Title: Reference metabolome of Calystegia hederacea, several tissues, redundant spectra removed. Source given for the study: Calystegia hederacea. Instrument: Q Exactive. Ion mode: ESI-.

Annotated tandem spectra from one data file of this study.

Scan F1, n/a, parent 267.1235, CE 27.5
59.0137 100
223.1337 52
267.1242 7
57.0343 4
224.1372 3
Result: Ion C14H19O5-, likely [M-H]- of C14H20O5; structure open.
Peak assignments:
  59.0137 = C2H3O2-
  223.1337 = C13H19O3- (loss of CO2)
  267.1242 = precursor

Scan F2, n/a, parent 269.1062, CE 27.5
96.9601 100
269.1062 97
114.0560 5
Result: The ion is C10H21O6S-. Class: Organic sulfuric acids and derivatives.
Candidates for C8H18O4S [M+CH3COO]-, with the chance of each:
  30% 2-Ethylhexyl sulfate, CCCCC(CC)COS(=O)(=O)O
  70% something else
Peak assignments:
  96.9601 = HO4S- (loss of C10H20O2)
  269.1062 = precursor

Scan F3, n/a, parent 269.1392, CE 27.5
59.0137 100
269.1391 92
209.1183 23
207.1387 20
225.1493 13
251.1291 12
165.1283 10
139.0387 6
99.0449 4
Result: The ion is C14H21O5-.
Peak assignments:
  59.0137 = C2H3O2-
  165.1283 = C11H17O- (loss of C3H4O4)
  207.1387 = C13H19O2- (loss of CH2O3)
  209.1183 = C12H17O3- (loss of C2H4O2)
  225.1493 = C13H21O3- (loss of CO2)
  251.1291 = C14H19O4- (loss of H2O)
  269.1391 = precursor

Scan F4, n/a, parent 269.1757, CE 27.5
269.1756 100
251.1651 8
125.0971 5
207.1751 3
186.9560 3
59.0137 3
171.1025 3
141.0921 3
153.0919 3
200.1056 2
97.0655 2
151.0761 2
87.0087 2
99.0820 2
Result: The ion is C15H25O4-.
Peak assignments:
  59.0137 = C2H3O2-
  87.0087 = C3H3O3- (loss of C12H22O)
  97.0655 = C6H9O- (loss of C9H16O3)
  99.0820 = C6H11O- (loss of C9H14O3)
  125.0971 = C8H13O- (loss of C7H12O3)
  141.0921 = C8H13O2- (loss of C7H12O2)
  151.0761 = C9H11O2- (loss of C6H14O2)
  153.0919 = C9H13O2- (loss of C6H12O2)
  171.1025 = C9H15O3- (loss of C6H10O)
  207.1751 = C14H23O- (loss of CH2O3)
  251.1651 = C15H23O3- (loss of H2O)
  269.1756 = precursor

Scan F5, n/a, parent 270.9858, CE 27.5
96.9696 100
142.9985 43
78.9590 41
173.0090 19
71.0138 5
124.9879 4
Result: Ion C6H8O10P-, likely [M-H]- of C6H9O10P; structure open.
Candidates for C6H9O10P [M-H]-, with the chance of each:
  10% O=C1OC(C(O)(CO)OP(=O)(O)O)C(O)=C1O
  5% O=C1OC(C(O)CO)C(O)=C1OOP(=O)(O)O
  5% O=C1OC(CO)(C(O)OP(=O)(O)O)C(O)=C1O (in silico)
  3% O=C1OC(OP(=O)(O)O)(C(O)CO)C(O)=C1O (in silico)
  77% something else
Peak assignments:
  71.0138 = C3H3O2- (loss of C3H5O8P)
  78.9590 = O3P- (loss of C6H8O7)
  96.9696 = H2O4P- (loss of C6H6O6)
  142.9985 = C5H3O5- (loss of CH5O5P)
  173.0090 = C6H5O6- (loss of H3PO4)

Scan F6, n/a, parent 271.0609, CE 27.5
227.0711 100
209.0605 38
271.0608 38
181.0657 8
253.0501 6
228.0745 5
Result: Ion C15H11O5-, likely [M-H]- of C15H12O5; structure open.
Peak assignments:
  181.0657 = C13H9O- (loss of C2H2O4)
  209.0605 = C14H9O2- (loss of CH2O3)
  227.0711 = C14H11O3- (loss of CO2)
  271.0608 = precursor

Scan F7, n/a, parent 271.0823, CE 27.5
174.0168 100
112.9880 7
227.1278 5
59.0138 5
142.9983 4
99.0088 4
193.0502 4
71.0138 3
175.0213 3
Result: Tentative composition C12H15O7-.
Peak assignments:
  59.0138 = C2H3O2-
  112.9880 = C4HO4- (loss of C8H14O3)
  174.0168 = C6H6O6-•

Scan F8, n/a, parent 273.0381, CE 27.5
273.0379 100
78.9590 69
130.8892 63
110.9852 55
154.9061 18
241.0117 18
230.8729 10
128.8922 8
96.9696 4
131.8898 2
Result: Ion C7H14O9P-, likely [M-H]- of C7H15O9P; structure open.
Candidates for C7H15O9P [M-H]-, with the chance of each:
  39% COP(=O)(O)OC1C(O)C(O)C(O)C(O)C1O
  11% COP(=O)(O)OC1OC(CO)C(O)C(O)C1O
  50% something else
Peak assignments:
  78.9590 = O3P- (loss of C7H14O6)
  96.9696 = H2O4P- (loss of C7H12O5)
  110.9852 = CH4O4P- (loss of C6H10O5)
  241.0117 = C6H10O8P- (loss of CH4O)
  273.0379 = precursor

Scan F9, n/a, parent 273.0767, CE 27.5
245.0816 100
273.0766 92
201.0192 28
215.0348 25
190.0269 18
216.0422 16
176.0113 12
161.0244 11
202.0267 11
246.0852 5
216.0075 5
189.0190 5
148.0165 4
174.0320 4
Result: Ion C15H13O5-, likely [M-H]- of C15H14O5; structure open.
Peak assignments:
  161.0244 = C9H5O3- (loss of C6H8O2)
  190.0269 = C10H6O4-•
  202.0267 = C11H6O4-•
  215.0348 = C12H7O4- (loss of C3H6O)
  245.0816 = C14H13O4- (loss of CO)
  273.0766 = precursor

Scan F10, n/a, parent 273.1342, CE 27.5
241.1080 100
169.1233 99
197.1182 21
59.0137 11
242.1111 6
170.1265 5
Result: Ion C13H21O6-, likely [M-H]- of C13H22O6; structure open.
Peak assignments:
  59.0137 = C2H3O2-
  169.1233 = C10H17O2- (loss of C3H4O4)
  197.1182 = C11H17O3- (loss of C2H4O3)
  241.1080 = C12H17O5- (loss of CH4O)

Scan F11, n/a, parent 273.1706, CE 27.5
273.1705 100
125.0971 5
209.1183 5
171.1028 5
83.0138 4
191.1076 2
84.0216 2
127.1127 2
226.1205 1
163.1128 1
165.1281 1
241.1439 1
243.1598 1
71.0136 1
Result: Ion C14H25O5-, likely [M-H]- of C14H26O5; structure open.
Candidates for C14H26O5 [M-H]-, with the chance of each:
  18% COC(C=CC(O)CCCCCCCC(=O)O)OC (in silico)
  82% something else
Peak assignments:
  71.0136 = C3H3O2-
  83.0138 = C4H3O2- (loss of C10H22O3)
  125.0971 = C8H13O- (loss of C6H12O4)
  127.1127 = C8H15O- (loss of C6H10O4)
  163.1128 = C11H15O- (loss of C3H10O4)
  165.1281 = C11H17O- (loss of C3H8O4)
  171.1028 = C9H15O3- (loss of C5H10O2)
  191.1076 = C12H15O2- (loss of C2H10O3)
  209.1183 = C12H17O3- (loss of C2H8O2)
  273.1705 = precursor

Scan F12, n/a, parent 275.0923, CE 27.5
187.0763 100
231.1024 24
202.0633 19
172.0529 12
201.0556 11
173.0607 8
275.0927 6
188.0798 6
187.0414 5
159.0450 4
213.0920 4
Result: The ion is C15H15O5-.
Peak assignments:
  159.0450 = C10H7O2- (loss of C5H8O3)
  172.0529 = C11H8O2-•
  173.0607 = C11H9O2- (loss of C4H6O3)
  187.0414 = C11H7O3- (loss of C4H8O2)
  187.0763 = C12H11O2- (loss of C3H4O3)
  201.0556 = C12H9O3- (loss of C3H6O2)
  202.0633 = C12H10O3-•
  231.1024 = C14H15O3- (loss of CO2)
  275.0927 = precursor

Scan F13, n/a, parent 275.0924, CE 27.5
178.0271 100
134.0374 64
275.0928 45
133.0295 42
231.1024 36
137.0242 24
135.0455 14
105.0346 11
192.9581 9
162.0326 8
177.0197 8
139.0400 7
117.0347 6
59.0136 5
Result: Ion C15H15O5-, likely [M-H]- of C15H16O5; structure open.
Peak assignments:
  59.0136 = C2H3O2-
  105.0346 = C7H5O- (loss of C8H10O4)
  117.0347 = C8H5O- (loss of C7H10O4)
  133.0295 = C8H5O2- (loss of C7H10O3)
  134.0374 = C8H6O2-•
  135.0455 = C8H7O2- (loss of C7H8O3)
  137.0242 = C7H5O3- (loss of C8H10O2)
  139.0400 = C7H7O3- (loss of C8H8O2)
  177.0197 = C9H5O4- (loss of C6H10O)
  178.0271 = C9H6O4-•
  231.1024 = C14H15O3- (loss of CO2)
  275.0928 = precursor

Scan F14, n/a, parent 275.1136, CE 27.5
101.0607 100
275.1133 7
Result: Ion C12H19O7-, likely [M-H]- of C12H20O7; structure open.
Candidates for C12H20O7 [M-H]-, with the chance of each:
  6% CC(C)CC(=O)OC1CC(O)(C(=O)O)CC(O)C1O (in silico)
  5% CCC(C)C(=O)OC1CC(O)(C(=O)O)CC(O)C1O (in silico)
  3% CCCCC(=O)OC1CC(O)(C(=O)O)CC(O)C1O (in silico)
  86% something else
Peak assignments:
  101.0607 = C5H9O2- (loss of C7H10O5)
  275.1133 = precursor

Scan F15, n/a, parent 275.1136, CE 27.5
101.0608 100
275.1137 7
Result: Ion C12H19O7-, likely [M-H]- of C12H20O7; structure open.
Candidates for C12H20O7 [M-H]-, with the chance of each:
  6% CC(C)CC(=O)OC1CC(O)(C(=O)O)CC(O)C1O (in silico)
  5% CCC(C)C(=O)OC1CC(O)(C(=O)O)CC(O)C1O (in silico)
  3% CCCCC(=O)OC1CC(O)(C(=O)O)CC(O)C1O (in silico)
  86% something else
Peak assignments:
  101.0608 = C5H9O2- (loss of C7H10O5)
  275.1137 = precursor

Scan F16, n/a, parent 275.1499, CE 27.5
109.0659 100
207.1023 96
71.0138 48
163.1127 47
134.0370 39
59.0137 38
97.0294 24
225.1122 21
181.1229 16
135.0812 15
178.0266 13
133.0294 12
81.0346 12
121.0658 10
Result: Ion C13H23O6-, likely [M-H]- of C13H24O6; structure open.
Peak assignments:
  59.0137 = C2H3O2-
  71.0138 = C3H3O2-
  81.0346 = C5H5O- (loss of C8H18O5)
  97.0294 = C5H5O2- (loss of C8H18O4)
  109.0659 = C7H9O- (loss of C6H14O5)
  121.0658 = C8H9O- (loss of C5H14O5)
  133.0294 = C8H5O2- (loss of C5H18O4)
  134.0370 = C8H6O2-•
  135.0812 = C9H11O- (loss of C4H12O5)
  163.1127 = C11H15O- (loss of C2H8O5)
  207.1023 = C12H15O3- (loss of CH8O3)

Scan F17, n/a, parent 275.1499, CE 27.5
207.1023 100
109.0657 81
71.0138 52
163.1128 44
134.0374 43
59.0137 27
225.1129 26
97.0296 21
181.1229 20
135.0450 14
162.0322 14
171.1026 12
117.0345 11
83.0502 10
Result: Ion C13H23O6-, likely [M-H]- of C13H24O6; structure open.
Peak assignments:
  59.0137 = C2H3O2-
  71.0138 = C3H3O2-
  83.0502 = C5H7O- (loss of C8H16O5)
  97.0296 = C5H5O2- (loss of C8H18O4)
  109.0657 = C7H9O- (loss of C6H14O5)
  117.0345 = C8H5O- (loss of C5H18O5)
  134.0374 = C8H6O2-•
  135.0450 = C8H7O2- (loss of C5H16O4)
  163.1128 = C11H15O- (loss of C2H8O5)
  171.1026 = C9H15O3- (loss of C4H8O3)
  181.1229 = C11H17O2- (loss of C2H6O4)
  207.1023 = C12H15O3- (loss of CH8O3)
  225.1129 = C12H17O4- (loss of CH6O2)

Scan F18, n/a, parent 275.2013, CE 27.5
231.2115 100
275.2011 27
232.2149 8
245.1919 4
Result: The ion is C18H27O2-.
Peak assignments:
  231.2115 = C17H27- (loss of CO2)
  275.2011 = precursor

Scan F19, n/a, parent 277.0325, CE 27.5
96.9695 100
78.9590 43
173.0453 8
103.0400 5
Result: Ion C6H14O10P-, likely [M-H]- of C6H15O10P; structure open. Class: Organic phosphoric acids and derivatives.
Candidates, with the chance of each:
  29% O=P(O)(O)OC(O)C(O)C(O)C(O)C(O)CO as [M-H]-
  16% Xylitol 5-phosphate, O=P(O)(O)OCC(O)C(O)C(O)CO as [M+HCOO]-
  3% O=P(O)(O)OCC(O)C(O)C(O)C(O)C(O)O as [M-H]- (in silico)
  52% something else
Peak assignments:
  78.9590 = O3P- (loss of C6H14O7)
  96.9695 = H2O4P- (loss of C6H12O6)
  103.0400 = C4H7O3- (loss of C2H7O7P)

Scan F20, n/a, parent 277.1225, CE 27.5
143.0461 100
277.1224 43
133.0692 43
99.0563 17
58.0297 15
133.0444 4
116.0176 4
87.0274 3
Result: The ion is C11H21N2O4S-.
Peak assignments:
  58.0297 = C2H4NO-
  99.0563 = C4H7N2O- (loss of C7H14O3S)
  116.0176 = C4H6NOS- (loss of C7H15NO3)
  133.0444 = C4H9N2OS- (loss of C7H12O3)
  133.0692 = C6H13OS- (loss of C5H8N2O3)
  143.0461 = C5H7N2O3- (loss of C6H14OS)
  277.1224 = precursor

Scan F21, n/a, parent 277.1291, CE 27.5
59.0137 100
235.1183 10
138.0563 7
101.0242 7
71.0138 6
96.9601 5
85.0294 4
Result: Ion C12H21O7-, likely [M-H]- of C12H22O7; structure open.
Peak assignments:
  59.0137 = C2H3O2-
  71.0138 = C3H3O2-
  101.0242 = C4H5O3- (loss of C8H16O4)

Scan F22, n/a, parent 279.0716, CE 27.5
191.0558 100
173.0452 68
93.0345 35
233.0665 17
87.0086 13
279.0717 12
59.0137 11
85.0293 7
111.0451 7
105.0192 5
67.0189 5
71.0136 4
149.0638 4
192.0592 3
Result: The ion is C10H15O9-.
Peak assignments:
  59.0137 = C2H3O2-
  67.0189 = C4H3O-
  71.0136 = C3H3O2-
  85.0293 = C4H5O2- (loss of C6H10O7)
  87.0086 = C3H3O3- (loss of C7H12O6)
  93.0345 = C6H5O- (loss of C4H10O8)
  105.0192 = C3H5O4- (loss of C7H10O5)
  111.0451 = C6H7O2- (loss of C4H8O7)
  173.0452 = C7H9O5- (loss of C3H6O4)
  191.0558 = C7H11O6- (loss of C3H4O3)
  233.0665 = C9H13O7- (loss of CH2O2)
  279.0717 = precursor

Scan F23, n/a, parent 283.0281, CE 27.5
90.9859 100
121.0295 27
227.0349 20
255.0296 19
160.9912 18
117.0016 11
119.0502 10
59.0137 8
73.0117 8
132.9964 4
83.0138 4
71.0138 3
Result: Ion C12H11O6S-, likely [M-H]- of C12H12O6S; structure open.
Peak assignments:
  59.0137 = C2H3O2-
  73.0117 = C3H5S-
  83.0138 = C4H3O2-
  90.9859 = C2H3O2S- (loss of C10H8O4)
  117.0016 = C4H5O2S- (loss of C8H6O4)
  119.0502 = C8H7O- (loss of C4H4O5S)
  121.0295 = C7H5O2- (loss of C5H6O4S)
  132.9964 = C4H5O3S- (loss of C8H6O3)
  160.9912 = C5H5O4S- (loss of C7H6O2)

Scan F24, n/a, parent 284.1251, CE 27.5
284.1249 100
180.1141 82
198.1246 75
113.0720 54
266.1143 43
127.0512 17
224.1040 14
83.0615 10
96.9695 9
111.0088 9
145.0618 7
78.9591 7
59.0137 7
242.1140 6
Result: The ion is C12H18N3O5-.
Peak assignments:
  59.0137 = C2H3O2-
  83.0615 = C4H7N2-
  111.0088 = C5H3O3- (loss of C7H15N3O2)
  113.0720 = C5H9N2O- (loss of C7H9NO4)
  127.0512 = C5H7N2O2- (loss of C7H11NO3)
  145.0618 = C5H9N2O3- (loss of C7H9NO2)
  180.1141 = C9H14N3O- (loss of C3H4O4)
  198.1246 = C9H16N3O2- (loss of C3H2O3)
  224.1040 = C10H14N3O3- (loss of C2H4O2)
  284.1249 = precursor

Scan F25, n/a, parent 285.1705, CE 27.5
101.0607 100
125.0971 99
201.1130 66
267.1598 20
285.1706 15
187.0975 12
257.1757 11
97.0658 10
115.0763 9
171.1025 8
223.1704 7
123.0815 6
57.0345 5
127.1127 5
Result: Ion C15H25O5-, likely [M-H]- of C15H26O5; structure open.
Peak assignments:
  57.0345 = C3H5O-
  97.0658 = C6H9O- (loss of C9H16O4)
  101.0607 = C5H9O2- (loss of C10H16O3)
  115.0763 = C6H11O2- (loss of C9H14O3)
  123.0815 = C8H11O- (loss of C7H14O4)
  125.0971 = C8H13O- (loss of C7H12O4)
  127.1127 = C8H15O- (loss of C7H10O4)
  171.1025 = C9H15O3- (loss of C6H10O2)
  187.0975 = C9H15O4- (loss of C6H10O)
  201.1130 = C10H17O4- (loss of C5H8O)
  223.1704 = C14H23O2- (loss of CH2O3)
  257.1757 = C14H25O4- (loss of CO)
  285.1706 = precursor

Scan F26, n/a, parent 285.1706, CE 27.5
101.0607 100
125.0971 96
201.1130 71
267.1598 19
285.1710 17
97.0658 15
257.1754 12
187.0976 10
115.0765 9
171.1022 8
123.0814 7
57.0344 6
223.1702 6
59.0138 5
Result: Ion C15H25O5-, likely [M-H]- of C15H26O5; structure open.
Peak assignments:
  57.0344 = C3H5O-
  59.0138 = C2H3O2-
  97.0658 = C6H9O- (loss of C9H16O4)
  101.0607 = C5H9O2- (loss of C10H16O3)
  115.0765 = C6H11O2- (loss of C9H14O3)
  123.0814 = C8H11O- (loss of C7H14O4)
  125.0971 = C8H13O- (loss of C7H12O4)
  171.1022 = C9H15O3- (loss of C6H10O2)
  187.0976 = C9H15O4- (loss of C6H10O)
  201.1130 = C10H17O4- (loss of C5H8O)
  223.1702 = C14H23O2- (loss of CH2O3)
  285.1710 = precursor

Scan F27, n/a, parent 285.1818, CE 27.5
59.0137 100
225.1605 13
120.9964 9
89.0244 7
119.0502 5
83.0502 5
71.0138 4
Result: The ion is C14H25N2O4-.
Candidates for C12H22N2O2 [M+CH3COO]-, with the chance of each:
  22% 1,8-diazacyclotetradecane-2,7-dione, O=C1CCCCC(=O)NCCCCCCN1
  78% something else
Peak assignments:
  59.0137 = C2H3O2-
  83.0502 = C5H7O-
  89.0244 = C3H5O3- (loss of C11H20N2O)
  119.0502 = C8H7O- (loss of C6H18N2O3)
  225.1605 = C12H21N2O2- (loss of C2H4O2)

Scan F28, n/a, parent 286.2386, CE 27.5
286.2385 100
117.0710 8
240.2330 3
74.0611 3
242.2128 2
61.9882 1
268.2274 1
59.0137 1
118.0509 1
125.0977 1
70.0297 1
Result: The ion is C16H32NO3-.
Peak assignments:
  59.0137 = C2H3O2-
  70.0297 = C3H4NO-
  74.0611 = C3H8NO-
  117.0710 = C9H9- (loss of C7H23NO3)
  118.0509 = C4H8NO3- (loss of C12H24)
  125.0977 = C8H13O- (loss of C8H19NO2)
  240.2330 = C15H30NO- (loss of CH2O2)
  242.2128 = C14H28NO2- (loss of C2H4O)
  286.2385 = precursor

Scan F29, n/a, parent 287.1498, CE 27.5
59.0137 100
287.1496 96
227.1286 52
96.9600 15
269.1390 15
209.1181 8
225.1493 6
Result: The ion is C14H23O6-.
Peak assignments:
  59.0137 = C2H3O2-
  209.1181 = C12H17O3- (loss of C2H6O3)
  225.1493 = C13H21O3- (loss of CH2O3)
  227.1286 = C12H19O4- (loss of C2H4O2)
  287.1496 = precursor

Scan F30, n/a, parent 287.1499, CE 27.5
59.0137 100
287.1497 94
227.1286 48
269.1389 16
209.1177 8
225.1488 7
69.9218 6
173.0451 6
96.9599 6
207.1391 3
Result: The ion is C14H23O6-.
Peak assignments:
  59.0137 = C2H3O2-
  173.0451 = C7H9O5- (loss of C7H14O)
  227.1286 = C12H19O4- (loss of C2H4O2)
  287.1497 = precursor

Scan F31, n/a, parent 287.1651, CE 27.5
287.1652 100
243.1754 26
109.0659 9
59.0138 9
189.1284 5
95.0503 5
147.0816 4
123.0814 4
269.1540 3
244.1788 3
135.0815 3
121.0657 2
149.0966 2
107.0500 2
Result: Ion C18H23O3-, likely [M-H]- of C18H24O3; structure open.
Candidates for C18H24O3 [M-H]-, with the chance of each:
  30% CCC=CCC1C(=O)C=CC1C=C=CCCCCC(=O)O
  70% something else
Peak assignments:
  59.0138 = C2H3O2-
  95.0503 = C6H7O- (loss of C12H16O2)
  107.0500 = C7H7O- (loss of C11H16O2)
  109.0659 = C7H9O- (loss of C11H14O2)
  121.0657 = C8H9O- (loss of C10H14O2)
  123.0814 = C8H11O- (loss of C10H12O2)
  135.0815 = C9H11O- (loss of C9H12O2)
  147.0816 = C10H11O- (loss of C8H12O2)
  149.0966 = C10H13O- (loss of C8H10O2)
  189.1284 = C13H17O- (loss of C5H6O2)
  243.1754 = C17H23O- (loss of CO2)
  287.1652 = precursor

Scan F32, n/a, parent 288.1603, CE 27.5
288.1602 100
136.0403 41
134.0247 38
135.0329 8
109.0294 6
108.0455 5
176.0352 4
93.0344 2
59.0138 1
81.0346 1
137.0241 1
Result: Ion C17H22NO3-, likely [M-H]- of C17H23NO3; structure open.
Peak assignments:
  108.0455 = C6H6NO- (loss of C11H16O2)
  109.0294 = C6H5O2- (loss of C11H17NO)
  134.0247 = C7H4NO2- (loss of C10H18O)
  135.0329 = C7H5NO2-•
  136.0403 = C7H6NO2- (loss of C10H16O)
  176.0352 = C9H6NO3- (loss of C8H16)
  288.1602 = precursor

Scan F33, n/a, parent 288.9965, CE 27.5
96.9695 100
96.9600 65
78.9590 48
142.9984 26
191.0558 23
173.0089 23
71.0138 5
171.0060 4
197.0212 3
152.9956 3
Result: Ion C6H10O11P-, likely [M-H]- of C6H11O11P; structure open.
Candidates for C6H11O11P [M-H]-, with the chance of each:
  7% 2,3,5-trihydroxy-4-phosphonooxyadipic acid, O=C(O)C(O)C(O)C(OP(=O)(O)O)C(O)C(=O)O
  6% 2,3,4-trihydroxy-5-phosphonooxyhexanedioic acid, O=C(O)C(O)C(O)C(O)C(OP(=O)(O)O)C(=O)O
  5% 3,4,5,6-tetrahydroxy-2-phosphonooxyoxane-2-carboxylic acid, O=C(O)C1(OP(=O)(O)O)OC(O)C(O)C(O)C1O
  82% something else
Peak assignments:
  71.0138 = C3H3O2-
  78.9590 = O3P-
  96.9695 = H2O4P- (loss of C6H8O7)
  142.9984 = C5H3O5- (loss of CH7O6P)
  171.0060 = C3H8O6P- (loss of C3H2O5)
